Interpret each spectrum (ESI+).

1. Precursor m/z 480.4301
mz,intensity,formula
57.071,197,C4H9+
61.891,14,
69.071,19,
71.086,262,C5H11+
73.066,21,
83.086,21,
85.102,179,C6H13+
87.045,19,
89.060,999,
97.102,26,
107.071,20,
133.086,427,
177.113,82,
195.121,17,
239.148,79,
245.076,20,
450.777,35,
Annotation: C26H58NO6+; most likely C26H54O6 as [M+NH4]+. No structure assigned. Class: Organooxygen compounds. Elutes at 4868 s.
Ranked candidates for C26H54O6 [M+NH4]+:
- 2-[2-[2-[2-(2-hexadecoxyethoxy)ethoxy]ethoxy]ethoxy]ethanol, CCCCCCCCCCCCCCCCOCCOCCOCCOCCOCCO (0.48)
- none of these (0.52)

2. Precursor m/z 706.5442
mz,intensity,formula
57.071,212,C4H9+
67.055,41,C5H7+
69.071,80,C5H9+
71.087,176,C5H11+
81.071,234,C6H9+
83.086,234,C6H11+
85.102,107,C6H13+
95.086,369,C7H11+
97.102,197,C7H13+
109.102,199,C8H13+
111.117,81,C8H15+
123.117,164,C9H15+
125.133,28,
137.133,39,
151.148,31,
165.164,27,
296.295,46,
313.274,29,
471.828,25,
495.266,45,
565.519,999,
607.399,26,
Annotation: Level 3: PE 33:0 | C38H76NO8P | [M+H]+. Sum composition; the individual chains are not resolved. Elutes at 4871 s.

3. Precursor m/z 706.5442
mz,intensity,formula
57.071,229,C4H9+
67.055,58,C5H7+
69.071,167,C5H9+
71.086,199,C5H11+
81.071,219,C6H9+
83.086,234,C6H11+
85.102,148,C6H13+
95.086,377,C7H11+
97.102,187,C7H13+
109.102,207,C8H13+
111.118,46,C8H15+
123.117,126,C9H15+
137.133,38,
151.148,54,C11H19+
165.164,33,
239.238,32,
282.278,50,
296.295,33,
495.268,41,
565.519,999,
591.361,33,
644.780,30,
Annotation: Fragments are those of a phosphatidylethanolamine. Mass fits PE 33:0, C38H76NO8P, as [M+H]+. Elutes at 4869 s.

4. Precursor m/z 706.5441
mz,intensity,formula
55.055,25,
56.930,16,
57.071,176,C4H9+
67.055,98,C5H7+
69.071,85,C5H9+
71.086,155,C5H11+
81.071,228,C6H9+
83.086,266,C6H11+
85.102,118,C6H13+
95.086,371,C7H11+
97.102,150,C7H13+
104.861,18,
109.102,218,C8H13+
111.117,85,C8H15+
123.117,150,C9H15+
137.133,109,C10H17+
282.279,29,
296.295,43,
327.287,32,
565.519,999,
Annotation: PE 33:0, C38H76NO8P, [M+H]+; phosphatidylethanolamine by its class-specific fragments. Only the total of carbons and double bonds is known. Elutes at 4866 s.

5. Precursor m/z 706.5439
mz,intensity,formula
55.055,30,
57.071,224,C4H9+
67.055,65,C5H7+
69.071,95,C5H9+
71.087,231,C5H11+
76.932,38,
81.066,35,
81.071,278,C6H9+
83.086,256,C6H11+
85.102,75,C6H13+
95.086,382,C7H11+
97.102,178,C7H13+
109.102,228,C8H13+
111.117,62,C8H15+
123.117,99,C9H15+
137.133,44,C10H17+
518.716,52,
565.520,999,
Annotation: phosphatidylethanolamine; PE 33:0; C38H76NO8P; [M+H]+. Elutes at 4857 s.

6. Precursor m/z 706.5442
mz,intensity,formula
57.071,238,C4H9+
67.055,43,C5H7+
69.071,159,C5H9+
71.086,236,C5H11+
79.977,34,
81.071,262,C6H9+
83.086,307,C6H11+
85.102,73,C6H13+
95.086,423,C7H11+
97.102,236,C7H13+
109.102,240,C8H13+
111.117,46,C8H15+
111.885,34,
123.117,213,C9H15+
136.149,36,
151.148,40,
565.519,999,
Annotation: Fragments are those of a phosphatidylethanolamine. Mass fits PE 33:0, C38H76NO8P, as [M+H]+. Sum composition; the individual chains are not resolved. Elutes at 4860 s.

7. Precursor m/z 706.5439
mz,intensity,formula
57.071,243,C4H9+
57.902,28,
67.055,52,C5H7+
69.071,100,C5H9+
70.072,27,
71.086,204,C5H11+
81.071,279,C6H9+
83.086,251,C6H11+
85.102,123,C6H13+
95.086,281,C7H11+
97.102,192,C7H13+
109.102,228,C8H13+
111.117,40,C8H15+
123.117,159,C9H15+
137.133,66,C10H17+
167.105,26,
248.202,27,
278.733,37,
296.297,38,
313.276,38,
551.328,44,
565.519,999,
Annotation: Fragments are those of a phosphatidylethanolamine. Mass fits PE 33:0, C38H76NO8P, as [M+H]+. Sum composition; the individual chains are not resolved. Elutes at 4862 s.

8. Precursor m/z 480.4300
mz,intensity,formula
57.071,233,C4H9+
71.087,232,C5H11+
73.066,15,
83.086,19,
85.102,199,C6H13+
89.060,999,
97.102,53,C7H13+
99.117,46,C7H15+
107.071,16,
111.118,16,
113.133,12,
128.836,13,
133.086,401,
151.097,45,C6H15O4+
177.112,83,
195.123,15,
239.149,76,C10H23O6+
450.277,16,
450.778,24,
451.284,17,
463.776,20,
464.286,20,
Annotation: C26H58NO6+; most likely C26H54O6 as [M+NH4]+. No structure assigned. Elutes at 4865 s.
Ranked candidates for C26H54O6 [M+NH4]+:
- 2-[2-[2-[2-(2-hexadecoxyethoxy)ethoxy]ethoxy]ethoxy]ethanol, CCCCCCCCCCCCCCCCOCCOCCOCCOCCOCCO (0.48)
- none of these (0.52)

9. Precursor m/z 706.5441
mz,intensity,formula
57.071,217,C4H9+
67.055,37,
69.071,87,C5H9+
71.087,151,C5H11+
81.071,214,C6H9+
83.086,246,C6H11+
85.102,134,C6H13+
95.086,343,C7H11+
97.102,186,C7H13+
109.102,276,C8H13+
111.118,30,
123.117,157,C9H15+
137.133,29,
151.149,36,
282.279,48,
296.295,37,
313.273,35,
327.291,35,
495.267,39,
551.324,27,
565.519,999,
565.608,38,
Annotation: PE 33:0, C38H76NO8P, [M+H]+; phosphatidylethanolamine by its class-specific fragments. Only the total of carbons and double bonds is known. Elutes at 4865 s.

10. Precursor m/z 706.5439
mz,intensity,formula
57.071,190,C4H9+
67.055,56,C5H7+
69.071,54,C5H9+
71.087,69,C5H11+
81.071,86,C6H9+
83.086,254,C6H11+
85.102,90,C6H13+
95.086,300,C7H11+
97.102,187,C7H13+
109.102,267,C8H13+
123.117,85,C9H15+
137.132,55,C10H17+
466.130,54,
484.383,60,
495.267,74,
520.190,50,
565.520,999,
Annotation: [M+H]+ of PE 33:0, C38H76NO8P (rule-based lipid annotation). Only the total of carbons and double bonds is known. Elutes at 4854 s.

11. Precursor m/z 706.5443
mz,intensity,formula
55.056,29,
56.069,31,
57.071,169,C4H9+
67.055,51,C5H7+
69.071,59,C5H9+
71.087,183,C5H11+
81.071,199,C6H9+
83.086,266,C6H11+
84.112,37,
85.102,143,C6H13+
92.067,29,
95.086,288,C7H11+
97.102,78,C7H13+
105.866,32,
109.102,144,C8H13+
111.118,50,C8H15+
123.118,53,C9H15+
126.000,34,
137.133,46,C10H17+
565.520,999,
629.144,37,
Annotation: Lipid: PE 33:0 (C38H76NO8P, [M+H]+). Sum composition; the individual chains are not resolved. Elutes at 4859 s.

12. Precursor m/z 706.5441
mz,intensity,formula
55.055,28,
57.071,230,C4H9+
67.055,41,C5H7+
69.071,101,C5H9+
71.087,174,C5H11+
81.071,195,C6H9+
83.086,198,C6H11+
85.102,89,C6H13+
95.086,331,C7H11+
97.102,178,C7H13+
109.102,237,C8H13+
111.117,38,
123.117,121,C9H15+
125.133,24,
137.133,67,C10H17+
151.148,41,C11H19+
188.128,25,
282.279,27,
296.293,25,
327.289,28,
551.329,27,
565.519,999,
Annotation: Lipid: PE 33:0 (C38H76NO8P, [M+H]+). Only the total of carbons and double bonds is known. Elutes at 4868 s.

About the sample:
Species: Streptomyces coelicolor
Instrument: Diones UltiMate 3000
Preparation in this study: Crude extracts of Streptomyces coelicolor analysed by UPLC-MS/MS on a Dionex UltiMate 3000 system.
Dataset: Streptomyces data August 2019
